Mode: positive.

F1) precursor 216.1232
83.086 102 C6H11+
93.070 110 C7H9+
95.049 221 C6H7O+
97.065 48 C6H9O+
99.044 98 C5H7O2+
107.086 32
111.081 87 C7H11O+
121.065 55 C8H9O+
121.101 62
124.076 32
134.118 999
135.080 147 C9H11O+
139.075 179 C8H11O2+
141.055 485 C7H9O3+
142.086 32
142.123 32
153.091 104 C9H13O2+
154.123 122 C9H16NO+
156.102 33
156.138 51
163.075 193 C10H11O2+
163.112 38
170.081 48 C8H12NO3+
181.086 852 C10H13O3+
181.121 106
198.076 104
199.097 365 C10H15O4+
216.123 258 precursor
-> Ion formula C10H18NO4+; adduct and structure open. Estimated probability 1.00. Observed at 129 s.

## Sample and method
Source given for the study: environmental samples
Mass spectrometer: Q Exactive
Study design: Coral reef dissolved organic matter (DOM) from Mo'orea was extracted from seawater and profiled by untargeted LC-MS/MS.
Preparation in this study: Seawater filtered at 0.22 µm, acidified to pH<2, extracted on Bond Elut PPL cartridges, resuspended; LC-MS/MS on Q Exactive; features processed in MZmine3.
Method: Q Exactive LC-MS/MS, PPL extract
Setting: coral reef, Mo'orea
Material: seawater DOM (PPL extract)
Data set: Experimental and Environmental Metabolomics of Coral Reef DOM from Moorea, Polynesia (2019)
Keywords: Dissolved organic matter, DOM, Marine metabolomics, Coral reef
